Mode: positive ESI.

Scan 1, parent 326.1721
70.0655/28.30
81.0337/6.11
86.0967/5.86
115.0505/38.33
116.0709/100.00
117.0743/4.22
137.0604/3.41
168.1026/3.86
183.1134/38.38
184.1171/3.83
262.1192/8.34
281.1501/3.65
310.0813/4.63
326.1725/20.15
Composition C15H24N3O5+; not identified further. Likely class: Carboxylic acids and derivatives. Confidence 0.97. RT 3.0 min.
Chance of each structure: Glu-Val-Pro, CC(C)C(NC(=O)C(N)CCC(=O)O)C(=O)N1CCCC1C(=O)O as [M+H-H2O]+ 0.10; CC(C)C(NC(=O)C1CCC(=O)N1)C(=O)N1CCCC1C(=O)O as [M+H]+ (in silico) 0.07; not listed 0.83
Peak formulas, by exact mass: 70.0655 C4H8N+; 81.0337 C5H5O+; 86.0967 C5H12N+; 115.0505 C4H7N2O2+; 116.0709 C5H10NO2+; 183.1134 C9H15N2O2+; 262.1192 C13H16N3O3+ loss of C2H8O2; 326.1725 precursor

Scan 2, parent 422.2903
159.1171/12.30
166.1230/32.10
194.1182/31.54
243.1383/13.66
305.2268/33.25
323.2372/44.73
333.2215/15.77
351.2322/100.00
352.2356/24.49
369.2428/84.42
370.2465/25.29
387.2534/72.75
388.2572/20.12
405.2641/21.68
Composition C24H40NO5+; not identified further. Likely class: Steroids and steroid derivatives. Confidence 1.00. RT 3.8 min.
Peak formulas, by exact mass: 159.1171 C12H15+; 166.1230 C10H16NO+; 194.1182 C11H16NO2+; 305.2268 C23H29+; 323.2372 C23H31O+ loss of CH9NO4; 333.2215 C24H29O+ loss of H11NO4; 351.2322 C24H31O2+ loss of H9NO3; 369.2428 C24H33O3+ loss of 2 H2O + NH3; 387.2534 C24H35O4+ loss of H2O + NH3; 405.2641 C24H37O5+ loss of NH3

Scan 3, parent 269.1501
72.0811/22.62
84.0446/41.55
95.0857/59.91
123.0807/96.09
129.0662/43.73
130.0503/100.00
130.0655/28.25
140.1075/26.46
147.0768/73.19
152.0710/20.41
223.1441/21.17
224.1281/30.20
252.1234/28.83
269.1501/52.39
Composition C13H21N2O4+; not identified further. Likely class: Carboxylic acids and derivatives. Confidence 1.00. RT 2.7 min.
Peak formulas, by exact mass: 72.0811 C4H10N+; 84.0446 C4H6NO+; 95.0857 C7H11+; 123.0807 C8H11O+; 129.0662 C5H9N2O2+; 130.0503 C5H8NO3+; 130.0655 C9H8N+; 140.1075 C8H14NO+; 147.0768 C5H11N2O3+; 152.0710 C8H10NO2+; 223.1441 C12H19N2O2+ loss of CH2O2; 224.1281 C12H18NO3+ loss of CH3NO; 252.1234 C13H18NO4+ loss of NH3; 269.1501 precursor

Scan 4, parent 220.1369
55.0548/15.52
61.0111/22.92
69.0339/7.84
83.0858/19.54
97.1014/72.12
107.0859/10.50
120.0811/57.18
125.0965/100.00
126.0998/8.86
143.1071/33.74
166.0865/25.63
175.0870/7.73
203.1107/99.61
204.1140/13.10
Composition C10H22NO2S+; not identified further. Confidence 0.96. RT 3.0 min.
Peak formulas, by exact mass: 55.0548 C4H7+; 61.0111 C2H5S+; 69.0339 C4H5O+; 83.0858 C6H11+; 97.1014 C7H13+; 107.0859 C8H11+; 120.0811 C8H10N+; 125.0965 C8H13O+ loss of C2H9NOS; 143.1071 C8H15O2+ loss of C2H7NS; 203.1107 C10H19O2S+ loss of NH3

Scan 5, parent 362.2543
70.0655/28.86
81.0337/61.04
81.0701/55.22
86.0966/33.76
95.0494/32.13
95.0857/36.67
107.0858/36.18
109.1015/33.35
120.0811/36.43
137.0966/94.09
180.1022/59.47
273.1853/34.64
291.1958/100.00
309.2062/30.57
Composition C18H36NO6+; not identified further. Confidence 1.00. RT 3.1 min.
Peak formulas, by exact mass: 81.0337 C5H5O+; 81.0701 C6H9+; 95.0494 C6H7O+; 95.0857 C7H11+; 107.0858 C8H11+; 109.1015 C8H13+; 137.0966 C9H13O+; 180.1022 C10H14NO2+; 273.1853 C18H25O2+ loss of H11NO4; 291.1958 C18H27O3+ loss of H9NO3; 309.2062 C18H29O4+ loss of 2 H2O + NH3

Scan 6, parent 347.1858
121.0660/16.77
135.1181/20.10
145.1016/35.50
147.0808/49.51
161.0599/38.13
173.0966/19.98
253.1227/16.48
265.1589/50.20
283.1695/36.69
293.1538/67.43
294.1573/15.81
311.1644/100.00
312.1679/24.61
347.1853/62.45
Composition C20H27O5+; not identified further. Confidence 0.99. RT 2.9 min.
Peak formulas, by exact mass: 121.0660 C8H9O+; 145.1016 C11H13+; 147.0808 C10H11O+; 161.0599 C10H9O2+; 173.0966 C12H13O+; 253.1227 C17H17O2+ loss of C3H10O3; 265.1589 C19H21O+ loss of CH6O4; 283.1695 C19H23O2+ loss of CH2O2 + H2O; 293.1538 C20H21O2+ loss of 3 H2O; 311.1644 C20H23O3+ loss of 2 H2O; 347.1853 precursor

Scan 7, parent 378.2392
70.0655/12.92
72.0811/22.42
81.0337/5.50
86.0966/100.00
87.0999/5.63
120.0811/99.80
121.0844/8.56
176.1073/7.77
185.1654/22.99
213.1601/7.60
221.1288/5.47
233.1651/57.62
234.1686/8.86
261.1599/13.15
Ion C20H32N3O4+, likely [M+H]+ of C20H31N3O4; structure open. Confidence 0.99. RT 2.8 min.
Chance of each structure for C20H31N3O4 [M+H]+: Ile-Phe-Val, CCC(C)C(N)C(=O)NC(Cc1ccccc1)C(=O)NC(C(=O)O)C(C)C 0.23; Leu-Phe-Val, CC(C)CC(N)C(=O)NC(Cc1ccccc1)C(=O)NC(C(=O)O)C(C)C 0.05; Leu-Val-Phe, CC(C)CC(N)C(=O)NC(C(=O)NC(Cc1ccccc1)C(=O)O)C(C)C 0.04; not listed 0.68
Peak formulas, by exact mass: 70.0655 C4H8N+; 72.0811 C4H10N+; 81.0337 C5H5O+; 86.0966 C5H12N+; 120.0811 C8H10N+; 176.1073 C11H14NO+; 185.1654 C10H21N2O+; 213.1601 C11H21N2O2+; 221.1288 C12H17N2O2+; 233.1651 C14H21N2O+; 261.1599 C15H21N2O2+

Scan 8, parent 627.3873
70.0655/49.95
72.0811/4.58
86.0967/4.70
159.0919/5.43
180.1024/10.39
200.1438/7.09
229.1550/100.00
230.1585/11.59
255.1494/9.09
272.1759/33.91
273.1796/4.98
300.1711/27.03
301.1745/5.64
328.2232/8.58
Composition C33H51N6O6+; not identified further. Likely class: Polypeptides. Confidence 0.99. RT 3.4 min.
Peak formulas, by exact mass: 70.0655 C4H8N+; 72.0811 C4H10N+; 86.0967 C5H12N+; 159.0919 C10H11N2+; 180.1024 C10H14NO2+; 200.1438 C14H18N+; 229.1550 C11H21N2O3+; 255.1494 C16H19N2O+; 272.1759 C16H22N3O+; 300.1711 C17H22N3O2+; 328.2232 C16H30N3O4+

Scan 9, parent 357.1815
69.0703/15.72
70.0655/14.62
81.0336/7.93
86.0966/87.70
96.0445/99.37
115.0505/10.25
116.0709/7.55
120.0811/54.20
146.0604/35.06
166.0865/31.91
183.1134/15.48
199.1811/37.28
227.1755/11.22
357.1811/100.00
Best ion formula, uncertain: C20H25N2O4+. Another ion of the same compound would help confirm this. Confidence 0.75. RT 2.8 min.
Peak formulas, by exact mass: 69.0703 C5H9+; 70.0655 C4H8N+; 81.0336 C5H5O+; 86.0966 C5H12N+; 96.0445 C5H6NO+; 115.0505 C4H7N2O2+; 116.0709 C5H10NO2+; 120.0811 C8H10N+; 146.0604 C9H8NO+; 166.0865 C9H12NO2+; 183.1134 C9H15N2O2+; 357.1811 precursor

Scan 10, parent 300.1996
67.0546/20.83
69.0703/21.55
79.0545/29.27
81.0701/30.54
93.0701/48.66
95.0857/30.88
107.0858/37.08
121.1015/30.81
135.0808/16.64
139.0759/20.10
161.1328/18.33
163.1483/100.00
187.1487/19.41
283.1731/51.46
Composition C16H30NO2S+; not identified further. Confidence 0.93. RT 4.1 min.
Peak formulas, by exact mass: 67.0546 C5H7+; 69.0703 C5H9+; 79.0545 C6H7+; 81.0701 C6H9+; 93.0701 C7H9+; 95.0857 C7H11+; 107.0858 C8H11+; 121.1015 C9H13+; 135.0808 C9H11O+; 139.0759 C8H11O2+; 161.1328 C12H17+; 163.1483 C12H19+; 187.1487 C14H19+; 283.1731 C16H27O2S+ loss of NH3

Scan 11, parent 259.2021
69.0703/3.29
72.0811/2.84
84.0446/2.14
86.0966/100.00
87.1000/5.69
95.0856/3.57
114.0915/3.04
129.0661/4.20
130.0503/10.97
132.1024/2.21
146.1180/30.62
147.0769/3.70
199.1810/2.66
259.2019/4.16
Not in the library, but it fragments like H-Leu-Ile-OH (CCC(C)C(NC(=O)C(N)CC(C)C)C(=O)O) offset by +14.0157 = +CH2. So [M+H]+ of C13H26N2O3. Reads as one more CH2 (methylated form or homolog). The link is tentative. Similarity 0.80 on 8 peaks. RT 2.8 min.
Peak formulas, by exact mass: 69.0703 C5H9+; 72.0811 C4H10N+; 86.0966 C5H12N+; 132.1024 C6H14NO2+; 146.1180 C7H16NO2+; 199.1810 C11H23N2O+ loss of C2H4O2; 259.2019 precursor

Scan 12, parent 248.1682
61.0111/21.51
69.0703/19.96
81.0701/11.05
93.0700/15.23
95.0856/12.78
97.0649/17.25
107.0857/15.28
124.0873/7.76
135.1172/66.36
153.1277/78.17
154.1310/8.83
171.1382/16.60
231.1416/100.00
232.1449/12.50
Composition C12H26NO2S+; not identified further. Confidence 0.98. RT 3.6 min.
Peak formulas, by exact mass: 61.0111 C2H5S+; 69.0703 C5H9+; 81.0701 C6H9+; 93.0700 C7H9+; 95.0856 C7H11+; 97.0649 C6H9O+; 107.0857 C8H11+; 135.1172 C10H15+; 153.1277 C10H17O+ loss of C2H9NOS; 171.1382 C10H19O2+ loss of C2H7NS; 231.1416 C12H23O2S+ loss of NH3

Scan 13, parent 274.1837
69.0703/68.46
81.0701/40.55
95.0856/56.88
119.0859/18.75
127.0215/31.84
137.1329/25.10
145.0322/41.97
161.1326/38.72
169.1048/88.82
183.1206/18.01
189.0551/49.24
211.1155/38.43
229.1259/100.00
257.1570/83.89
Composition C14H28NO2S+; not identified further. Confidence 0.93. RT 3.8 min.
Peak formulas, by exact mass: 69.0703 C5H9+; 81.0701 C6H9+; 95.0856 C7H11+; 119.0859 C9H11+; 127.0215 C6H7OS+; 137.1329 C10H17+; 145.0322 C6H9O2S+; 161.1326 C12H17+; 169.1048 C10H17S+; 183.1206 C11H19S+ loss of C3H9NO2; 211.1155 C12H19OS+ loss of C2H9NO; 229.1259 C12H21O2S+ loss of C2H7N; 257.1570 C14H25O2S+ loss of NH3

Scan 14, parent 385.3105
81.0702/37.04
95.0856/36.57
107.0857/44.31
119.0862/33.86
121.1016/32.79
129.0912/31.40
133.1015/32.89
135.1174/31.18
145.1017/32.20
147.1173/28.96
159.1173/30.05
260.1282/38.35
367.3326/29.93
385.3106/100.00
Composition C26H41O2+; not identified further. Likely class: Steroids and steroid derivatives. Confidence 1.00. RT 4.2 min.
Peak formulas, by exact mass: 81.0702 C6H9+; 95.0856 C7H11+; 107.0857 C8H11+; 119.0862 C9H11+; 121.1016 C9H13+; 129.0912 C7H13O2+; 133.1015 C10H13+; 135.1174 C10H15+; 145.1017 C11H13+; 147.1173 C11H15+; 159.1173 C12H15+; 385.3106 precursor

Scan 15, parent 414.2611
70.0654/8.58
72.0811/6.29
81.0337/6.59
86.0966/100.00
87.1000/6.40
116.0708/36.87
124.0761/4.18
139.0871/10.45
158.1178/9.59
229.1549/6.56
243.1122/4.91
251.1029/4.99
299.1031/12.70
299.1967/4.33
Ion C20H36N3O6+, likely [M+H]+ of C20H35N3O6; structure open. Likely class: Carboxylic acids and derivatives. Confidence 0.97. RT 3.2 min.
Peak formulas, by exact mass: 70.0654 C4H8N+; 72.0811 C4H10N+; 81.0337 C5H5O+; 86.0966 C5H12N+; 116.0708 C5H10NO2+; 124.0761 C7H10NO+; 139.0871 C7H11N2O+; 158.1178 C8H16NO2+; 229.1549 C11H21N2O3+; 299.1967 C15H27N2O4+

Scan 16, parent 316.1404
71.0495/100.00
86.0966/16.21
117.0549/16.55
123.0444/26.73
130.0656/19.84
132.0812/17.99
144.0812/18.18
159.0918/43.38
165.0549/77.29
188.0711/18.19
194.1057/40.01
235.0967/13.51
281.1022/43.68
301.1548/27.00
Ion C14H22NO7+, likely [M+NH4]+ of C14H18O7; structure open. Confidence 0.93. RT 2.8 min.
Peak formulas, by exact mass: 71.0495 C4H7O+; 117.0549 C5H9O3+; 123.0444 C7H7O2+; 165.0549 C9H9O3+; 188.0711 C11H10NO2+; 235.0967 C13H15O4+ loss of CH7NO3; 281.1022 C14H17O6+ loss of H2O + NH3

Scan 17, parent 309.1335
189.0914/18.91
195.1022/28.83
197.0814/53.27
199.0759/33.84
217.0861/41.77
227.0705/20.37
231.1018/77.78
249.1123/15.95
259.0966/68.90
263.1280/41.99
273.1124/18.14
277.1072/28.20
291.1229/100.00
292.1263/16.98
Ion C16H21O6+, likely [M+H]+ of C16H20O6; structure open. Likely class: Prenol lipids. Confidence 0.96. RT 4.0 min.
Chance of each structure for C16H20O6 [M+H]+: COC1=C(OC)C(=O)C(CCC2(C)CCC(=O)O2)=C(C)C1=O 0.30; COC1=C(OC)C(=O)C(CC=C(C)CCC(=O)O)=C(C)C1=O 0.17; COCC12C(=O)C(OC)=CC(=O)C1CC=C(C)C2CC(=O)O 0.09; C=CCC1=C(C(C)(C)CC(=O)O)C(=O)C(OC)=C(OC)C1=O 0.04; not listed 0.40
Peak formulas, by exact mass: 189.0914 C12H13O2+; 195.1022 C11H15O3+; 197.0814 C10H13O4+; 199.0759 C13H11O2+; 217.0861 C13H13O3+ loss of C3H8O3; 227.0705 C14H11O3+ loss of C2H10O3; 231.1018 C14H15O3+ loss of C2H6O3; 249.1123 C14H17O4+ loss of C2H4O2; 259.0966 C15H15O4+ loss of CH6O2; 263.1280 C15H19O4+ loss of CH2O2; 273.1124 C16H17O4+ loss of 2 H2O; 277.1072 C15H17O5+ loss of CH4O; 291.1229 C16H19O5+ loss of H2O

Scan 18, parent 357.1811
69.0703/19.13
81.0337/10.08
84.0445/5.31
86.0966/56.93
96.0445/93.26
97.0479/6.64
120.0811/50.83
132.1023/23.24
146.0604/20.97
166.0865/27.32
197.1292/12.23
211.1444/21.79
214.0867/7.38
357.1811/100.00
Best ion formula, uncertain: C20H25N2O4+. Confidence 0.56. RT 3.3 min.
Peak formulas, by exact mass: 69.0703 C5H9+; 81.0337 C5H5O+; 84.0445 C4H6NO+; 86.0966 C5H12N+; 96.0445 C5H6NO+; 120.0811 C8H10N+; 132.1023 C6H14NO2+; 146.0604 C9H8NO+; 166.0865 C9H12NO2+; 197.1292 C10H17N2O2+; 211.1444 C11H19N2O2+; 214.0867 C13H12NO2+; 357.1811 precursor

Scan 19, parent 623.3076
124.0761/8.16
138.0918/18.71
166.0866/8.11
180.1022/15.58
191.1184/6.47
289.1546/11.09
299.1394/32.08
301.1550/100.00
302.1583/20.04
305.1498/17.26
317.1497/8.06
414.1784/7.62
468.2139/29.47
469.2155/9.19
Ion C33H43N4O8+, likely [M+H]+ of C33H42N4O8; structure open. Likely class: Tetrapyrroles and derivatives. Confidence 0.93. RT 3.8 min.
Peak formulas, by exact mass: 124.0761 C7H10NO+; 138.0918 C8H12NO+; 166.0866 C9H12NO2+; 180.1022 C10H14NO2+; 191.1184 C11H15N2O+; 289.1546 C16H21N2O3+; 299.1394 C17H19N2O3+; 301.1550 C17H21N2O3+; 305.1498 C16H21N2O4+; 317.1497 C17H21N2O4+; 468.2139 C25H30N3O6+

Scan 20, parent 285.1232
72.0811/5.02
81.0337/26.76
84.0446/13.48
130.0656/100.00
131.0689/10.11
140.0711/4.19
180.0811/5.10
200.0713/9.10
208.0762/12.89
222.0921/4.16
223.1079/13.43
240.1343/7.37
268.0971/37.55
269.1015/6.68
[M+H]+ of C16H16N2O3; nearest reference c12ccccc1[nH]cc2CC(NCc1ccco1)C(=O)O, or a close isomer. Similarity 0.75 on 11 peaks. RT 2.7 min.
Peak formulas, by exact mass: 81.0337 C5H5O+; 130.0656 C9H8N+; 180.0811 C13H10N+; 200.0713 C12H10NO2+ loss of C4H7NO; 208.0762 C14H10NO+ loss of C2H7NO2; 222.0921 C15H12NO+ loss of CH5NO2; 268.0971 C16H14NO3+ loss of NH3

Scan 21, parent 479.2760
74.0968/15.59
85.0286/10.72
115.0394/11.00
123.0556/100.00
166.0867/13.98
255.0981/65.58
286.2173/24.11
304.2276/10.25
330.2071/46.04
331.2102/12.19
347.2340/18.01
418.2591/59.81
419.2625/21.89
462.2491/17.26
Composition C25H39N2O7+; not identified further. Confidence 0.92. RT 4.1 min.
Peak formulas, by exact mass: 74.0968 C4H12N+; 85.0286 C4H5O2+; 115.0394 C5H7O3+; 123.0556 C6H7N2O+; 166.0867 C9H12NO2+; 255.0981 C11H15N2O5+; 286.2173 C19H28NO+; 304.2276 C19H30NO2+; 330.2071 C20H28NO3+; 347.2340 C20H31N2O3+; 418.2591 C24H36NO5+ loss of CH3NO2; 462.2491 C25H36NO7+ loss of NH3

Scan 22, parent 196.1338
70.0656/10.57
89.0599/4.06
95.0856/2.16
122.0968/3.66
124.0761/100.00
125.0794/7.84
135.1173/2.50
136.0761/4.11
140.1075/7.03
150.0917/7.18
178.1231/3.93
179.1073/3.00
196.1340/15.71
Composition C11H18NO2+; not identified further. Confidence 0.97. RT 3.1 min.
Peak formulas, by exact mass: 70.0656 C4H8N+; 124.0761 C7H10NO+ loss of C4H8O; 136.0761 C8H10NO+ loss of C3H8O; 140.1075 C8H14NO+ loss of C3H4O; 150.0917 C9H12NO+ loss of C2H6O; 196.1340 precursor

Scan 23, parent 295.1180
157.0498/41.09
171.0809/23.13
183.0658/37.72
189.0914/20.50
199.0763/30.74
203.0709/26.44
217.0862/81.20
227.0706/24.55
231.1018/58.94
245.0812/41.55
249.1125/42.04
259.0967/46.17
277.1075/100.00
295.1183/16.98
Composition C15H19O6+; not identified further. Confidence 0.99. RT 3.6 min.
Peak formulas, by exact mass: 157.0498 C7H9O4+; 171.0809 C12H11O+; 183.0658 C9H11O4+; 189.0914 C12H13O2+; 199.0763 C13H11O2+ loss of C2H8O4; 203.0709 C12H11O3+ loss of C3H8O3; 217.0862 C13H13O3+ loss of C2H6O3; 227.0706 C14H11O3+ loss of CH8O3; 231.1018 C14H15O3+ loss of CH2O2 + H2O; 245.0812 C14H13O4+ loss of CH6O2; 249.1125 C14H17O4+ loss of CH2O2; 259.0967 C15H15O4+ loss of 2 H2O; 277.1075 C15H17O5+ loss of H2O; 295.1183 precursor

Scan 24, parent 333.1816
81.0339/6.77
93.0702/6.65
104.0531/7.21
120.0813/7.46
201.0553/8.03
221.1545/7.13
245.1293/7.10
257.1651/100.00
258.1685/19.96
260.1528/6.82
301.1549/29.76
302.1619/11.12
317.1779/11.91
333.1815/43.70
Ion C18H25N2O4+, likely [M+H]+ of C18H24N2O4; structure open. Confidence 0.90. RT 3.5 min.
Peak formulas, by exact mass: 81.0339 C5H5O+; 93.0702 C7H9+; 120.0813 C8H10N+; 201.0553 C12H9O3+; 221.1545 C14H21O2+; 245.1293 C14H17N2O2+ loss of C4H8O2; 257.1651 C16H21N2O+ loss of C2H4O3; 301.1549 C17H21N2O3+ loss of CH4O; 333.1815 precursor

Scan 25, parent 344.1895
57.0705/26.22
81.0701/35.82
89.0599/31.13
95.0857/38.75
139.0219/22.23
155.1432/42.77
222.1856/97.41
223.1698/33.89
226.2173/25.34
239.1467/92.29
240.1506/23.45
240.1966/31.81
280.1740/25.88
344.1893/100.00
Ion C17H30NO4S+, likely [M+H]+ of C17H29NO4S; structure open. Likely class: Carboxylic acids and derivatives. Confidence 0.76. RT 4.1 min.
Peak formulas, by exact mass: 57.0705 C4H9+; 81.0701 C6H9+; 95.0857 C7H11+; 139.0219 C7H7OS+; 155.1432 C10H19O+; 222.1856 C14H24NO+; 223.1698 C14H23O2+; 226.2173 C14H28NO+; 239.1467 C14H23OS+; 240.1966 C14H26NO2+; 280.1740 C16H26NOS+ loss of CH2O2 + H2O; 344.1893 precursor

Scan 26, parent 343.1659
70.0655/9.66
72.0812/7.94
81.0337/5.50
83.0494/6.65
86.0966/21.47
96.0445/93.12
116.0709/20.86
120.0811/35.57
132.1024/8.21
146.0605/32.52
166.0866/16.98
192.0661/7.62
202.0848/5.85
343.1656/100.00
Ion C19H23N2O4+, likely [M+H]+ of C19H22N2O4; structure open. Likely class: Carboxylic acids and derivatives. Confidence 0.84. RT 3.0 min.
Peak formulas, by exact mass: 70.0655 C4H8N+; 72.0812 C4H10N+; 81.0337 C5H5O+; 83.0494 C5H7O+; 86.0966 C5H12N+; 96.0445 C5H6NO+; 116.0709 C5H10NO2+; 120.0811 C8H10N+; 132.1024 C6H14NO2+; 146.0605 C9H8NO+; 166.0866 C9H12NO2+; 192.0661 C10H10NO3+; 343.1656 precursor

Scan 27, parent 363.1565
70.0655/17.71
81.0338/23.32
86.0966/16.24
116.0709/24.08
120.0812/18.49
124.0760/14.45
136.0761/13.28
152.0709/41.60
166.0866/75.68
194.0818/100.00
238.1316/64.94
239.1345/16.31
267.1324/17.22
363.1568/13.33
Ion C18H23N2O6+, likely [M+H]+ of C18H22N2O6; structure open. Confidence 0.90. RT 2.7 min.
Peak formulas, by exact mass: 70.0655 C4H8N+; 81.0338 C5H5O+; 86.0966 C5H12N+; 116.0709 C5H10NO2+; 120.0812 C8H10N+; 124.0760 C7H10NO+; 136.0761 C8H10NO+; 152.0709 C8H10NO2+; 166.0866 C9H12NO2+; 194.0818 C10H12NO3+; 238.1316 C12H18N2O3+•; 363.1568 precursor

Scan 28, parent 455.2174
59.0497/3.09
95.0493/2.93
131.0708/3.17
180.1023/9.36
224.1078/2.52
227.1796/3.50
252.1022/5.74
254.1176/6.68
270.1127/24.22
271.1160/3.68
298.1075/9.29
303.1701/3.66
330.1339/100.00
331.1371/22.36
Composition C25H31N2O6+; not identified further. Confidence 0.98. RT 3.7 min.
Peak formulas, by exact mass: 180.1023 C10H14NO2+; 252.1022 C16H14NO2+; 254.1176 C16H16NO2+; 270.1127 C16H16NO3+; 298.1075 C17H16NO4+; 330.1339 C18H20NO5+

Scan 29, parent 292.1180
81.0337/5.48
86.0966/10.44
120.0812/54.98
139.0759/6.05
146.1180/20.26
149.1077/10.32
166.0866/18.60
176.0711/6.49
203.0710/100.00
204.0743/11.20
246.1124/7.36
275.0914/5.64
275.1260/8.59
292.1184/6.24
Best ion formula, uncertain: C15H18NO5+. Confidence 0.66. RT 3.1 min.
Chance of each structure for C15H17NO5 [M+H]+: COc1cc(C=CC=CC(=O)NC(C)C(=O)O)ccc1O (in silico) 0.14; not listed 0.86
Peak formulas, by exact mass: 81.0337 C5H5O+; 86.0966 C5H12N+; 120.0812 C8H10N+; 139.0759 C8H11O2+; 166.0866 C9H12NO2+; 176.0711 C10H10NO2+; 203.0710 C12H11O3+ loss of C3H7NO2; 246.1124 C14H16NO3+ loss of CH2O2; 275.0914 C15H15O5+ loss of NH3; 292.1184 precursor

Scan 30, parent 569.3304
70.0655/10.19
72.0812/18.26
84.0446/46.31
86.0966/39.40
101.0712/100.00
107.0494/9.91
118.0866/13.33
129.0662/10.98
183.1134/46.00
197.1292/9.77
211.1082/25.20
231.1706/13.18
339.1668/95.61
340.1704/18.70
Ion C26H45N6O8+, likely [M+H]+ of C26H44N6O8; structure open. Confidence 0.94. RT 3.0 min.
Chance of each structure for C26H44N6O8 [M+H]+: CCC(C)C(NC(=O)C(CCC(N)=O)NC(=O)C(NC(=O)C1CCC(=O)N1)C(C)C)C(=O)NC(C(=O)O)C(C)C (in silico) 0.06; CC(C)CC(NC(=O)C(CCC(N)=O)NC(=O)C(NC(=O)C1CCC(=O)N1)C(C)C)C(=O)NC(C(=O)O)C(C)C (in silico) 0.05; not listed 0.89
Peak formulas, by exact mass: 70.0655 C4H8N+; 72.0812 C4H10N+; 84.0446 C4H6NO+; 86.0966 C5H12N+; 101.0712 C4H9N2O+; 107.0494 C7H7O+; 118.0866 C5H12NO2+; 129.0662 C5H9N2O2+; 183.1134 C9H15N2O2+; 197.1292 C10H17N2O2+; 211.1082 C10H15N2O3+; 231.1706 C11H23N2O3+; 339.1668 C15H23N4O5+

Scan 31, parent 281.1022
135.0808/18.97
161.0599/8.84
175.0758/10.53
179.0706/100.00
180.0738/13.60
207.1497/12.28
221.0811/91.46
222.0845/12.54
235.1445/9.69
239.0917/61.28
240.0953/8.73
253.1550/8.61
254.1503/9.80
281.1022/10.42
Ion C14H17O6+, likely [M+H]+ of C14H16O6; structure open. Confidence 0.82. RT 3.3 min.
Peak formulas, by exact mass: 135.0808 C9H11O+; 161.0599 C10H9O2+; 175.0758 C11H11O2+; 179.0706 C10H11O3+; 221.0811 C12H13O4+ loss of C2H4O2; 239.0917 C12H15O5+ loss of C2H2O; 281.1022 precursor

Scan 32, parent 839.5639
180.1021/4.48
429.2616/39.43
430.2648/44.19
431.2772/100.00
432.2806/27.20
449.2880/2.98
Composition C48H80NaO10+; not identified further. Likely class: Steroids and steroid derivatives. Confidence 1.00. RT 3.8 min.
Peak formulas, by exact mass: 429.2616 C24H38NaO5+; 431.2772 C24H40NaO5+

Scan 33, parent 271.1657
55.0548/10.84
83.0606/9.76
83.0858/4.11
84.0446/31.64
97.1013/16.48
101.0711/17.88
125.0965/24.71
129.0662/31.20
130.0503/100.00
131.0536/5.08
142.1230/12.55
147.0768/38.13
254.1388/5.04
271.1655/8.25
Ion C13H23N2O4+, likely [M+H]+ of C13H22N2O4; structure open. Likely class: Carboxylic acids and derivatives. Confidence 0.92. RT 3.0 min.
Peak formulas, by exact mass: 55.0548 C4H7+; 83.0606 C4H7N2+; 83.0858 C6H11+; 84.0446 C4H6NO+; 97.1013 C7H13+; 101.0711 C4H9N2O+; 125.0965 C8H13O+; 129.0662 C5H9N2O2+; 130.0503 C5H8NO3+; 142.1230 C8H16NO+; 147.0768 C5H11N2O3+; 254.1388 C13H20NO4+ loss of NH3; 271.1655 precursor

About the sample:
Organism or sample type: Homo sapiens
MS platform: Q Exactive
Study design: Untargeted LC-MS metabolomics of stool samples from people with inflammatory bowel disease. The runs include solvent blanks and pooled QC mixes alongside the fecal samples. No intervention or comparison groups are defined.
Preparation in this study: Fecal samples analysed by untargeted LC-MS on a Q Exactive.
Clinical group: inflammatory bowel disease
Material: feces
Study: IBD Stool Samples Metabolomics
Accession: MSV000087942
